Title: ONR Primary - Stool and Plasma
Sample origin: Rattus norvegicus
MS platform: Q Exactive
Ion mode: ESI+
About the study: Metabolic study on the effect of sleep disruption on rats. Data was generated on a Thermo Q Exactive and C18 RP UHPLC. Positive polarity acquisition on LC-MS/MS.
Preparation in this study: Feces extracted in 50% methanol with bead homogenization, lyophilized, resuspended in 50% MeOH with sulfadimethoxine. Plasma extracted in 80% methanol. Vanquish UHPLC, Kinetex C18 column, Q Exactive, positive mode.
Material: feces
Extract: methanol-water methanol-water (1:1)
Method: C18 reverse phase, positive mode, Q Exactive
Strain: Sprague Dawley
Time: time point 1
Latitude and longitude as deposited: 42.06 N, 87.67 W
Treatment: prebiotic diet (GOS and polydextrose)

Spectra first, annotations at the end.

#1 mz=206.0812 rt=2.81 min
#1 84.0811[4]
#2 117.0577[2]
#3 118.0654[65] <C8H8N+ (*c1c[nH]c2ccccc12)>
#4 119.0685[3]
#5 130.0652[51] <C9H8N+ indolylmethyl (quinolinium)>
#6 131.0736[3]
#7 132.0810[17] <C9H10N+ (*Cc1c[nH]c2ccccc12)>
#8 142.0656[2] <C10H8N+ (loss of CH2O2 + H2O)>
#9 144.0808[14] <C10H10N+ (loss of CH2O3)>
#10 146.0600[49] <C9H8NO+ (loss of C2H4O2)>
#11 147.0631[2]
#12 160.0757[80] <C10H10NO+ (loss of CH2O2)>
#13 161.0600[3]
#14 161.0792[3]
#15 170.0598[40] <C11H8NO+ (loss of 2 H2O)>
#16 171.0629[3]
#17 175.0398[2]
#18 175.0761[3]
#19 188.0705[100] <C11H10NO2+ (loss of H2O)>
#20 189.0747[7]
#21 189.0887[2]
#22 206.0811[90] <precursor>
#2 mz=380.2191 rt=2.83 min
#1 56.0502[2]
#2 58.0658[1]
#3 70.0658[4] <C4H8N+>
#4 72.0814[2]
#5 74.0607[7] <C3H8NO+>
#6 84.0449[3]
#7 84.0814[7] <C5H10N+>
#8 86.0969[24] <C5H12N+>
#9 101.0713[16] <C4H9N2O+>
#10 116.0711[2]
#11 120.0811[5] <C8H10N+>
#12 130.0863[2]
#13 142.1225[6] <C8H16NO+>
#14 143.1179[4] <C7H15N2O+>
#15 147.1128[1]
#16 166.0867[4] <C9H12NO2+>
#17 187.1440[100] <C9H19N2O2+ (loss of C10H11NO3)>
#18 188.1475[5]
#19 215.1388[16] <C10H19N2O3+ (loss of C9H11NO2)>
#20 221.1286[1]
#3 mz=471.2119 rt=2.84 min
#1 70.0658[43] <C4H8N+>
#2 72.0814[59] <C4H10N+>
#3 82.0658[8] <C5H8N+>
#4 84.0449[12] <C4H6NO+>
#5 84.0813[100] <C5H10N+>
#6 86.0969[51] <C5H12N+>
#7 110.0715[7]
#8 116.0709[15] <C5H10NO2+>
#9 120.0807[10] <C8H10N+>
#10 129.1024[8] <C6H13N2O+>
#11 136.0752[9] <C8H10NO+>
#12 137.0598[13] <C8H9O2+>
#13 205.1340[12] <C12H17N2O+>
#14 206.1175[60] <C12H16NO2+>
#15 218.0807[7] <C12H12NO3+>
#16 235.1441[8] <C13H19N2O2+>
#17 236.1282[36] <C13H18NO3+>
#18 259.0965[70] <C15H15O4+>
#19 294.2190[6]
#20 301.1546[11] <C17H21N2O3+ (loss of C8H10O4)>
#21 347.1605[10] <C18H23N2O5+ (loss of C7H8O2)>
#22 471.2154[10] <precursor>
#4 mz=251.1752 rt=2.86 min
#1 53.9173[2]
#2 66.0338[2] <C4H4N+ (loss of C10H19NO2)>
#3 70.0658[5] <C4H8N+ (loss of C10H15NO2)>
#4 84.0812[13] <C5H10N+ (loss of C9H13NO2)>
#5 86.0969[4] <C5H12N+ (loss of C9H11NO2)>
#6 89.0424[2]
#7 107.0496[8] <C7H7O+ (loss of C7H16N2O)>
#8 120.0812[4] <C8H10N+ (loss of C6H13NO2)>
#9 121.0640[2]
#10 139.0413[2]
#11 148.1108[2]
#12 163.1234[4] <C10H15N2+ (loss of C4H8O2)>
#13 191.1190[3] <C11H15N2O+ (loss of C3H8O)>
#14 205.1713[13] <C13H21N2+ (loss of CH2O2)>
#15 206.1158[3]
#16 233.1177[3]
#17 251.1753[100] <precursor>
#5 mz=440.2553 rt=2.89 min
#1 70.0658[60] <C4H8N+>
#2 72.0815[74] <C4H10N+>
#3 74.0606[10] <C3H8NO+>
#4 84.0449[12] <C4H6NO+>
#5 84.0813[44] <C5H10N+>
#6 86.0969[49] <C5H12N+>
#7 107.0495[17] <C7H7O+>
#8 110.0714[14] <C5H8N3+>
#9 116.0707[35] <C5H10NO2+>
#10 120.0808[23] <C8H10N+>
#11 129.1026[11] <C6H13N2O+>
#12 136.0764[12] <C8H10NO+>
#13 147.0439[83] <C9H7O2+>
#14 147.1128[10] <C6H15N2O2+>
#15 206.1173[100] <C12H16NO2+>
#16 218.1176[12] <C13H16NO2+>
#17 223.1440[10] <C12H19N2O2+>
#18 265.0841[8]
#19 277.1895[30]
#20 294.2178[58] <C16H28N3O2+ (loss of C9H6O2)>
#21 423.2262[9]
#22 440.2564[66] <precursor>
#6 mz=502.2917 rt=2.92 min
#1 70.0658[35] <C4H8N+>
#2 72.0814[81] <C4H10N+>
#3 84.0450[13] <C4H6NO+>
#4 84.0812[29] <C5H10N+>
#5 86.0969[67] <C5H12N+>
#6 116.0709[10] <C5H10NO2+>
#7 120.0809[14] <C8H10N+>
#8 129.1023[12] <C6H13N2O+>
#9 130.0867[10] <C6H12NO2+>
#10 137.0597[32] <C8H9O2+>
#11 147.1124[12] <C6H15N2O2+>
#12 159.0919[7] <C10H11N2+>
#13 179.0696[8]
#14 197.1280[8] <C10H17N2O2+>
#15 201.1224[7]
#16 215.1388[15] <C10H19N2O3+>
#17 235.1441[21] <C13H19N2O2+>
#18 236.1280[100] <C13H18NO3+>
#19 237.1322[9]
#20 306.2183[10] <C17H28N3O2+ (loss of C10H12O4)>
#21 324.2278[13] <C17H30N3O3+ (loss of C10H10O3)>
#22 502.2890[45] <precursor>
#7 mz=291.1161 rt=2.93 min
#1 61.0113[3]
#2 69.0706[4] <C5H9+>
#3 84.0812[8] <C5H10N+>
#4 86.0969[6] <C5H12N+>
#5 130.0651[25] <C9H8N+ (loss of C6H11NO2S)>
#6 144.0807[70] <C10H10N+ (loss of C5H9NO2S)>
#7 145.0841[4]
#8 146.0600[26] <C9H8NO+ (loss of C6H11NOS)>
#9 150.0549[38] <C8H8NO2+ (loss of C7H11NS)>
#10 156.0807[32] <C11H10N+ (loss of C4H9NO2S)>
#11 158.0965[5] <C11H12N+ (loss of C4H7NO2S)>
#12 168.0807[5] <C12H10N+ (loss of C3H9NO2S)>
#13 170.0963[100] <C12H12N+ (loss of C3H7NO2S)>
#14 171.0997[6]
#15 182.0964[17] <C13H12N+ (loss of C2H7NO2S)>
#16 188.0705[37] <C11H10NO2+ (loss of C4H9NS)>
#17 199.1229[5] <C13H15N2+ (loss of C2H4O2S)>
#18 218.0997[17] <C13H16NS+ (loss of C2H3NO2)>
#19 226.0862[6] <C14H12NO2+ (loss of CH7NS)>
#20 243.1126[64] <C14H15N2O2+ (loss of CH4S)>
#21 244.1166[6]
#22 291.1141[8] <precursor>
#8 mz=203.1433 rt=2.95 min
#1 70.0659[3]
#2 84.0450[4]
#3 84.0814[3]
#4 86.0969[3]
#5 91.0551[2]
#6 105.0704[2]
#7 119.0857[51] <C9H11+ (loss of C5H8O)>
#8 120.0893[2]
#9 126.0550[7]
#10 131.0854[2]
#11 133.0648[3]
#12 133.1014[2]
#13 138.0549[7]
#14 144.0938[2]
#15 145.1012[3]
#16 157.1012[3]
#17 159.1167[100] <C12H15+ (loss of C2H4O)>
#18 160.1205[7]
#19 175.1482[2]
#20 185.1322[6] <C14H17+ (loss of H2O)>
#21 186.0907[2]
#22 203.1427[34] <precursor>
#9 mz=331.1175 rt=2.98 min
#1 70.0658[5]
#2 72.0815[2]
#3 81.0706[2]
#4 84.0813[6]
#5 86.0969[5]
#6 116.0710[2]
#7 120.0811[4]
#8 121.0649[3]
#9 123.0442[18] <C7H7O2+>
#10 137.0595[2]
#11 149.0597[100] <C9H9O2+ (loss of C9H10O4)>
#12 150.0637[5]
#13 161.0599[6] <C10H9O2+ (loss of C8H10O4)>
#14 165.0549[10] <C9H9O3+ (loss of C9H10O3)>
#15 177.0544[2]
#16 189.0548[2]
#17 225.0911[2]
#18 277.0856[2]
#19 280.0742[2]
#20 295.0962[12] <C18H15O4+ (loss of 2 H2O)>
#21 313.1075[16] <C18H17O5+ (loss of H2O)>
#22 331.1197[3] <precursor>
#10 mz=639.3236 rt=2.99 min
#1 70.0657[38] <C4H8N+>
#2 72.0815[16] <C4H10N+>
#3 86.0969[47] <C5H12N+>
#4 116.0708[100] <C5H10NO2+>
#5 120.0810[58] <C8H10N+>
#6 140.0702[14] <C7H10NO2+>
#7 187.1443[13] <C9H19N2O2+>
#8 200.0921[16] <C9H14NO4+>
#9 218.1020[21] <C9H16NO5+>
#10 221.1279[22] <C12H17N2O2+>
#11 251.1389[24] <C13H19N2O3+>
#12 263.1384[71]
#13 265.1548[25] <C14H21N2O3+>
#14 279.1336[16] <C14H19N2O4+>
#15 293.1493[17] <C15H21N2O4+>
#16 295.1643[54]
#17 313.1742[37]
#18 323.1595[30] <C16H23N2O5+>
#19 331.1862[20] <C15H27N2O6+>
#20 341.1728[14] <C19H23N3O3+•>
#21 359.1806[14] <C16H27N2O7+>
#22 440.2167[13] <C21H32N2O8+•>
#11 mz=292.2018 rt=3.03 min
#1 69.0704[4] <C5H9+>
#2 70.0658[5] <C4H8N+>
#3 72.0815[42] <C4H10N+>
#4 78.9494[4]
#5 84.0813[19] <C5H10N+>
#6 86.0970[9] <C5H12N+>
#7 88.0869[3]
#8 91.0547[4]
#9 107.0495[5] <C7H7O+ (loss of C9H19N3O)>
#10 120.0807[4]
#11 147.0435[24] <C9H7O2+ (loss of C7H19N3)>
#12 166.0862[49] <C9H12NO2+ (loss of C7H14N2)>
#13 167.0896[12]
#14 168.1021[4] <C9H14NO2+ (loss of C7H12N2)>
#15 204.1017[100] <C12H14NO2+ (loss of C4H12N2)>
#16 205.1045[4]
#17 217.2001[4]
#18 221.1286[11] <C12H17N2O2+ (loss of C4H9N)>
#19 231.0501[4]
#20 275.1277[4]
#21 275.1771[20]
#22 292.2026[27] <precursor>
#12 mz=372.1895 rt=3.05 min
#1 54.9493[5]
#2 70.0657[38] <C4H8N+>
#3 72.0815[16] <C4H10N+>
#4 76.8913[6]
#5 84.0813[39] <C5H10N+>
#6 86.0969[50] <C5H12N+>
#7 107.0491[9] <C7H7O+>
#8 110.0715[14] <C5H8N3+>
#9 116.0710[16] <C5H10NO2+>
#10 120.0810[14] <C8H10N+>
#11 129.1018[6] <C6H13N2O+>
#12 130.0864[7] <C6H12NO2+>
#13 136.0760[6] <C8H10NO+>
#14 138.0910[7] <C8H12NO+>
#15 188.0686[39] <C9H11NNaO2+ (loss of C9H16N2O2)>
#16 206.1173[20] <C12H16NO2+ (loss of C6H11N2NaO2)>
#17 225.1202[43]
#18 277.1901[22]
#19 310.1085[7]
#20 324.1884[10]
#21 372.1896[100] <precursor>
#13 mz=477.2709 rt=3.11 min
#1 70.0658[14] <C4H8N+>
#2 72.0814[4]
#3 74.0607[6] <C3H8NO+>
#4 84.0451[3]
#5 84.0812[5] <C5H10N+>
#6 86.0969[17] <C5H12N+>
#7 101.0712[10] <C4H9N2O+>
#8 116.0708[82] <C5H10NO2+>
#9 120.0809[77] <C8H10N+>
#10 121.0843[3]
#11 129.1023[3]
#12 136.0757[2]
#13 142.1225[3]
#14 143.1178[4]
#15 169.1328[2]
#16 187.1440[100] <C9H19N2O2+>
#17 188.1474[4]
#18 215.1389[58] <C10H19N2O3+>
#19 263.1388[64] <C14H19N2O3+>
#20 264.1423[5]
#21 317.1861[3]
#22 362.2073[9] <C19H28N3O4+ (loss of C5H9NO2)>
#14 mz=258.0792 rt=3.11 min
#1 55.0549[14] <C4H7+>
#2 61.0114[8] <C2H5S+ (loss of C9H11NO4)>
#3 83.0860[16] <C6H11+ (loss of C5H5NO4S)>
#4 84.0814[17] <C5H10N+ (loss of C6H6O4S)>
#5 86.0970[34] <C5H12N+ (loss of C6H4O4S)>
#6 87.0271[7] <C4H7S+ (loss of C7H9NO4)>
#7 104.1080[4]
#8 116.0703[7] <C5H10NO2+ (loss of C6H6O2S)>
#9 122.0600[26] <C7H8NO+ (loss of C4H8O3S)>
#10 126.0916[14] <C7H12NO+ (loss of C4H4O3S)>
#11 133.0317[53] <C5H9O2S+ (loss of C6H7NO2)>
#12 140.0681[13]
#13 142.0494[5] <C6H8NO3+ (loss of C5H8OS)>
#14 146.1176[9]
#15 164.0708[22] <C9H10NO2+ (loss of C2H6O2S)>
#16 168.0654[5] <C8H10NO3+ (loss of C3H6OS)>
#17 170.0633[14] <C8H12NOS+ (loss of C3H4O3)>
#18 212.0743[6] <C10H14NO2S+ (loss of CH2O2)>
#19 216.0688[100] <C9H14NO3S+ (loss of C2H2O)>
#20 234.1525[5]
#21 258.0795[32] <precursor>
#15 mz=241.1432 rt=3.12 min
#1 69.0341[43] <C4H5O+ (loss of C9H16O3)>
#2 69.0705[39] <C5H9+ (loss of C8H12O4)>
#3 81.0704[18] <C6H9+ (loss of C7H12O4)>
#4 83.0497[33] <C5H7O+ (loss of C8H14O3)>
#5 83.0861[17] <C6H11+ (loss of C7H10O4)>
#6 85.0653[23] <C5H9O+ (loss of C8H12O3)>
#7 93.0703[37] <C7H9+ (loss of C6H12O4)>
#8 95.0858[33] <C7H11+ (loss of C6H10O4)>
#9 99.0807[20] <C6H11O+ (loss of C7H10O3)>
#10 101.0602[17] <C5H9O2+ (loss of C8H12O2)>
#11 111.0807[62] <C7H11O+ (loss of C6H10O3)>
#12 129.0547[49] <C6H9O3+ (loss of C7H12O)>
#13 129.0910[48] <C7H13O2+ (loss of C6H8O2)>
#14 135.1168[25] <C10H15+ (loss of C3H6O4)>
#15 139.0754[23] <C8H11O2+ (loss of C5H10O2)>
#16 143.0702[28] <C7H11O3+ (loss of C6H10O)>
#17 157.0858[55] <C8H13O3+ (loss of C5H8O)>
#18 159.1168[21] <C12H15+ (loss of CH6O4)>
#19 177.1273[30] <C12H17O+ (loss of CH2O2 + H2O)>
#20 195.1375[45] <C12H19O2+ (loss of CH2O2)>
#21 223.1327[17] <C13H19O3+ (loss of H2O)>
#22 241.1429[100] <precursor>
#16 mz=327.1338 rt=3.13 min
#1 70.0658[4] <C4H8N+>
#2 72.0814[3]
#3 84.0813[64] <C5H10N+>
#4 86.0969[8] <C5H12N+>
#5 120.0811[3]
#6 134.0966[8] <C9H12N+ (loss of C9H7NO4)>
#7 148.0392[8] <C8H6NO2+ (loss of C10H13NO2)>
#8 166.0860[5] <C9H12NO2+ (loss of C9H7NO2)>
#9 182.0813[11] <C9H12NO3+ (loss of C9H7NO)>
#10 198.0549[8] <C12H8NO2+ (loss of C6H11NO2)>
#11 212.0707[15] <C13H10NO2+ (loss of C5H9NO2)>
#12 236.1067[21] <C16H14NO+ (loss of C2H5NO3)>
#13 252.1015[15] <C16H14NO2+ (loss of C2H5NO2)>
#14 263.0710[8] <C17H11O3+ (loss of CH8N2O)>
#15 263.1173[14] <C17H15N2O+ (loss of CH2O2 + H2O)>
#16 264.1015[100] <C17H14NO2+ (loss of CH5NO2)>
#17 265.1054[9]
#18 281.0837[6]
#19 281.1278[75] <C17H17N2O2+ (loss of CH2O2)>
#20 282.1328[6]
#21 309.0755[4]
#22 327.1336[21] <precursor>
#17 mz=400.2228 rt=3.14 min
#1 70.0658[50] <C4H8N+>
#2 72.0815[58] <C4H10N+>
#3 84.0811[38] <C5H10N+>
#4 86.0970[78] <C5H12N+>
#5 110.0716[26] <C5H8N3+>
#6 116.0709[14] <C5H10NO2+>
#7 120.0809[77] <C8H10N+>
#8 136.0756[17] <C8H10NO+>
#9 162.0920[13] <C10H12NO+>
#10 166.0862[16] <C9H12NO2+>
#11 207.1126[88] <C11H15N2O2+ (loss of C11H15NO2)>
#12 207.1490[17] <C12H19N2O+ (loss of C10H11NO3)>
#13 212.1066[41] <C14H14NO+ (loss of C8H16N2O3)>
#14 220.1323[26]
#15 236.1270[20]
#16 237.1597[21] <C13H21N2O2+ (loss of C9H9NO2)>
#17 253.1544[23] <C13H21N2O3+ (loss of C9H9NO)>
#18 255.1489[100] <C16H19N2O+ (loss of C6H11NO3)>
#19 283.1439[20] <C17H19N2O2+ (loss of C5H11NO2)>
#20 287.1362[15]
#21 382.2113[14]
#22 400.2215[68] <precursor>
#18 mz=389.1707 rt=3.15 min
#1 70.0658[20] <C4H8N+>
#2 72.0814[4] <C4H10N+>
#3 84.0813[14] <C5H10N+>
#4 86.0969[18] <C5H12N+>
#5 116.0711[5] <C5H10NO2+>
#6 120.0810[14] <C8H10N+>
#7 122.0965[6] <C8H12N+>
#8 136.0760[4] <C8H10NO+>
#9 150.0911[12] <C9H12NO+>
#10 157.1334[4] <C8H17N2O+>
#11 160.0753[5] <C10H10NO+>
#12 178.0861[100] <C10H12NO2+>
#13 179.0909[5]
#14 188.0706[5] <C11H10NO2+>
#15 196.0973[10] <C10H14NO3+ (loss of C10H11NO3)>
#16 205.0972[4]
#17 206.0810[100] <C11H12NO3+ (loss of C9H13NO3)>
#18 207.0845[9]
#19 224.0915[62] <C11H14NO4+ (loss of C9H11NO2)>
#20 371.1597[76] <C20H23N2O5+ (loss of H2O)>
#21 372.1635[9]
#22 389.1676[13] <precursor>
#19 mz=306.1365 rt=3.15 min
#1 70.0658[19] <C4H8N+>
#2 84.0451[8] <C4H6NO+>
#3 84.0812[27] <C5H10N+>
#4 86.0969[20] <C5H12N+>
#5 87.0268[28] <C4H7S+>
#6 95.0860[28] <C7H11+>
#7 116.0703[8] <C5H10NO2+ (loss of C8H14O3S)>
#8 120.0806[21] <C8H10N+ (loss of C5H14O5S)>
#9 140.0703[13] <C7H10NO2+ (loss of C6H14O3S)>
#10 146.0267[43] <C5H8NO2S+ (loss of C8H16O3)>
#11 158.0270[13] <C6H8NO2S+ (loss of C7H16O3)>
#12 172.0428[20] <C7H10NO2S+ (loss of C6H14O3)>
#13 180.1017[61] <C10H14NO2+ (loss of C3H10O3S)>
#14 181.1049[15]
#15 182.1004[8] <C10H16NS+ (loss of C3H8O5)>
#16 188.0698[10]
#17 201.0944[80] <C10H17O2S+ (loss of C3H7NO3)>
#18 228.1042[39]
#19 242.1200[33]
#20 260.1318[12] <C12H22NO3S+ (loss of CH2O2)>
#21 288.1258[86] <C13H22NO4S+ (loss of H2O)>
#22 306.1359[100] <precursor>
#20 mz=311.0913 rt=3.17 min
#1 70.0660[2]
#2 80.0499[2]
#3 84.0812[7]
#4 86.0969[2]
#5 107.0494[6] <C7H7O+>
#6 123.0444[2]
#7 136.1120[4]
#8 145.0646[4]
#9 210.0675[3]
#10 211.0750[10] <C14H11O2+ (loss of C4H4O3)>
#11 219.0802[5] <C16H11O+ (loss of C2H4O4)>
#12 221.0965[2]
#13 231.0799[3]
#14 237.0908[6] <C16H13O2+ (loss of C2H2O3)>
#15 247.0750[100] <C17H11O2+ (loss of CH2O2 + H2O)>
#16 247.1810[2]
#17 248.0783[9]
#18 249.0901[4]
#19 265.0854[16] <C17H13O3+ (loss of CH2O2)>
#20 283.2015[3]
#21 293.0798[4]
#22 311.0909[88] <precursor>
#21 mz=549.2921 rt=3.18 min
#1 70.0658[14] <C4H8N+>
#2 72.0815[6] <C4H10N+>
#3 84.0813[4] <C5H10N+>
#4 86.0969[33] <C5H12N+>
#5 100.0761[26] <C5H10NO+>
#6 110.0715[2]
#7 116.0708[57] <C5H10NO2+>
#8 120.0809[36] <C8H10N+>
#9 146.0811[100] <C6H12NO3+>
#10 173.0919[3]
#11 213.1597[2]
#12 215.1388[3]
#13 241.1552[4]
#14 259.1652[51] <C12H23N2O4+>
#15 260.1682[4]
#16 263.1386[47] <C14H19N2O3+>
#17 264.1429[3]
#18 287.1598[34] <C13H23N2O5+>
#19 288.1641[4]
#20 293.1502[2]
#21 434.2287[4] <C22H32N3O6+ (loss of C5H9NO2)>
#22 520.4255[2]
#22 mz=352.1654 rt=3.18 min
#1 70.0659[11]
#2 72.0815[9]
#3 75.9023[4]
#4 84.0812[27]
#5 85.0290[5]
#6 86.0972[21]
#7 91.0546[4] <C7H7+>
#8 110.0713[7]
#9 116.0709[10]
#10 120.0809[25] <C8H10N+>
#11 130.0650[32] <C9H8N+>
#12 132.0807[28] <C9H10N+>
#13 144.0808[34] <C10H10N+>
#14 146.0601[14] <C9H8NO+>
#15 159.0917[100] <C10H11N2+ (loss of C10H11NO3)>
#16 162.0549[14]
#17 166.0867[6] <C9H12NO2+ (loss of C11H10N2O)>
#18 170.0598[17] <C11H8NO+ (loss of C9H14N2O2)>
#19 175.1228[8]
#20 267.0131[4]
#21 334.2125[17]
#22 335.1390[42] <C20H19N2O3+ (loss of NH3)>
#23 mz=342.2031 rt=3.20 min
#1 56.0503[5] <C3H6N+>
#2 69.0296[5]
#3 69.0706[8] <C5H9+>
#4 70.0658[31] <C4H8N+>
#5 72.0814[10] <C4H10N+>
#6 84.0449[6] <C4H6NO+>
#7 84.0813[69] <C5H10N+>
#8 86.0970[61] <C5H12N+>
#9 110.0717[7] <C5H8N3+>
#10 115.0504[13] <C4H7N2O2+>
#11 116.0708[15] <C5H10NO2+>
#12 120.0812[8] <C8H10N+>
#13 132.1026[7] <C6H14NO2+>
#14 138.0920[6] <C8H12NO+>
#15 155.1178[89] <C8H15N2O+ (loss of C8H13NO4)>
#16 183.1127[100] <C9H15N2O2+ (loss of C7H13NO3)>
#17 198.1124[8] <C10H16NO3+ (loss of C6H12N2O2)>
#18 211.1070[12]
#19 213.1024[7] <C13H13N2O+ (loss of C3H15NO4)>
#20 296.2000[11]
#24 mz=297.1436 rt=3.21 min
#1 70.0658[12] <C4H8N+>
#2 82.8660[4]
#3 84.0813[31] <C5H10N+>
#4 86.0970[13] <C5H12N+>
#5 116.0704[5] <C5H10NO2+ (loss of C9H11NO3)>
#6 120.0807[7] <C8H10N+ (loss of C6H11NO5)>
#7 126.0906[4]
#8 127.1683[4]
#9 130.0863[12] <C6H12NO2+ (loss of C8H9NO3)>
#10 136.0757[5] <C8H10NO+ (loss of C6H11NO4)>
#11 150.0914[25] <C9H12NO+ (loss of C5H9NO4)>
#12 183.1140[5] <C9H15N2O2+ (loss of C5H6O3)>
#13 192.1016[100] <C11H14NO2+ (loss of C3H7NO3)>
#14 195.1129[13] <C10H15N2O2+ (loss of C4H6O3)>
#15 209.1315[6]
#16 213.1230[5] <C10H17N2O3+ (loss of C4H4O2)>
#17 223.1466[5]
#18 237.1031[5]
#19 237.1231[25] <C12H17N2O3+ (loss of C2H4O2)>
#20 251.1796[10]
#21 255.1331[43]
#22 279.1349[5] <C14H19N2O4+ (loss of H2O)>
#25 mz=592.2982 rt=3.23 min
#1 56.0254[4]
#2 60.0453[4]
#3 70.0657[21] <C4H8N+>
#4 72.0815[14] <C4H10N+>
#5 84.0813[13] <C5H10N+>
#6 86.0970[100] <C5H12N+>
#7 110.0713[6] <C5H8N3+>
#8 116.0711[35] <C5H10NO2+>
#9 120.0809[25] <C8H10N+>
#10 134.9054[5]
#11 134.9149[5]
#12 136.0755[9] <C8H10NO+>
#13 199.0707[6]
#14 217.0820[11] <C8H13N2O5+>
#15 261.1583[5]
#16 262.7711[4]
#17 263.1388[18] <C14H19N2O3+>
#18 284.1591[5]
#19 312.1548[18] <C14H22N3O5+>
#20 328.3033[4]
#21 330.1670[9] <C14H24N3O6+>

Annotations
1 (206.0812): [M+H]+, C11H11NO3, c1[nH]c2ccccc2c1CC(O)C(=O)O, Indolelactic acid [level 2]. Belongs to Organoheterocyclic compounds > Indoles and derivatives.
2 (380.2191): Ion C19H30N3O5+, likely [M+H]+ of C19H29N3O5; structure open.
Candidates for C19H29N3O5 [M+H]+, with the chance of each: 44% Thr-Ile-Phe, CCC(C)C(NC(=O)C(N)C(C)O)C(=O)NC(Cc1ccccc1)C(=O)O; 7% Thr-Leu-Phe, CC(C)CC(NC(=O)C(N)C(C)O)C(=O)NC(Cc1ccccc1)C(=O)O; 49% not listed
3 (471.2119): Formula C25H30N2O7 ([M+H]+), rings plus double bonds: 12. No structure assigned.
4 (251.1752): Ion formula C14H23N2O2+; adduct and structure open.
5 (440.2553): Ion C25H34N3O4+, likely [M+H]+ of C25H33N3O4; structure open.
Candidates for C25H33N3O4 [M+H]+, with the chance of each: 6% O=C(C=Cc1ccc(O)cc1)NCCCCNCCCNC(=O)CCc1ccc(O)cc1 (in silico); 4% NCCCCN(CCCNC(=O)CCc1ccc(O)cc1)C(=O)C=Cc1ccc(O)cc1 (in silico); 90% not listed
6 (502.2917): Ion C27H40N3O6+, likely [M+H]+ of C27H39N3O6; structure open.
Candidates for C27H39N3O6 [M+H]+, with the chance of each: 7% COc1cc(CCC(=O)NCCCCNCCCNC(=O)CCc2ccc(O)c(OC)c2)ccc1O (in silico); 3% COc1cc(CCC(=O)NCCCN(CCCCN)C(=O)CCc2ccc(O)c(OC)c2)ccc1O (in silico); 90% not listed
7 (291.1161): Ion C15H19N2O2S+, likely [M+H]+ of C15H18N2O2S; structure open.
Candidates for C15H18N2O2S [M+H]+, with the chance of each: 19% CSCCC1NC(C(=O)O)Cc2c1[nH]c1ccccc21 (in silico); 81% not listed
8 (203.1433): Ion formula C14H19O+; adduct and structure open.
9 (331.1175): Ion C18H19O6+, likely [M+H]+ of C18H18O6; structure open.
Candidates for C18H18O6 [M+H]+, with the chance of each: 13% 3,4-bis[(3,4-dihydroxyphenyl)methyl]oxolan-2-one, O=C1OCC(Cc2ccc(O)c(O)c2)C1Cc1ccc(O)c(O)c1; 6% O=C1OCC(Cc2cc(O)cc(O)c2)C1Cc1cc(O)cc(O)c1 (in silico); 81% not listed
10 (639.3236): Ion C30H47N4O11+, likely [M+H]+ of C30H46N4O11; structure open. Likely class: Carboxylic acids and derivatives.
Candidates for C30H46N4O11 [M+H]+, with the chance of each: 18% CC(C)CC(NC(=O)C(NCC(=O)C(O)C(O)C(O)CO)C(C)O)C(=O)NC(Cc1ccccc1)C(=O)N1CCCC1C(=O)O (in silico); 82% not listed
11 (292.2018): Ion formula C16H26N3O2+; adduct and structure open.
12 (372.1895): Ion C18H27N3NaO4+, likely [M+Na]+ of C18H27N3O4; structure open.
13 (477.2709): Ion C24H37N4O6+, likely [M+H]+ of C24H36N4O6; structure open. Likely class: Polypeptides.
Candidates for C24H36N4O6 [M+H]+, with the chance of each: 19% CCC(C)C(NC(=O)C(N)C(C)O)C(=O)NC(Cc1ccccc1)C(=O)N1CCCC1C(=O)O (in silico); 3% CC(C)CC(NC(=O)C(N)C(C)O)C(=O)NC(Cc1ccccc1)C(=O)N1CCCC1C(=O)O (in silico); 78% not listed
14 (258.0792): Formula only (level 4): C11H15NO4S, [M+H]+.
15 (241.1432): Ion C13H21O4+, likely [M+H]+ of C13H20O4; structure open.
16 (327.1338): Ion C18H19N2O4+, likely [M+H]+ of C18H18N2O4; structure open.
Candidates for C18H18N2O4 [M+H]+, with the chance of each: 18% NC(CCCCN1C(=O)c2cccc3cccc(c23)C1=O)C(=O)O (in silico); 82% not listed
17 (400.2228): Formula C22H29N3O4 ([M+H]+), rings plus double bonds: 10. No structure assigned.
18 (389.1707): Ion formula C20H25N2O6+; adduct and structure open. Likely class: Carboxylic acids and derivatives.
19 (306.1365): Ion C13H24NO5S+, likely [M+H]+ of C13H23NO5S; structure open. Likely class: Carboxylic acids and derivatives.
20 (311.0913): Ion C18H15O5+, likely [M+H]+ of C18H14O5; structure open.
21 (549.2921): Ion C27H41N4O8+, likely [M+H]+ of C27H40N4O8; structure open. Likely class: Carboxylic acids and derivatives.
22 (352.1654): C20H21N3O3, [M+H]+: Trp-Phe or an isomer (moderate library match). NC(Cc1c[nH]c2ccccc12)C(=O)NC(Cc1ccccc1)C(=O)O
23 (342.2031): Ion formula C16H28N3O5+; adduct and structure open. Likely class: Carboxylic acids and derivatives.
24 (297.1436): Ion C14H21N2O5+, likely [M+H]+ of C14H20N2O5; structure open. Likely class: Carboxylic acids and derivatives.
25 (592.2982): Ion C28H42N5O9+, likely [M+H]+ of C28H41N5O9; structure open. Likely class: Polypeptides.
Candidates for C28H41N5O9 [M+H]+, with the chance of each: 15% CCC(C)C(NC(=O)C(NC(=O)C(N)CC(=O)O)C(C)O)C(=O)NC(Cc1ccccc1)C(=O)N1CCCC1C(=O)O (in silico); 85% not listed
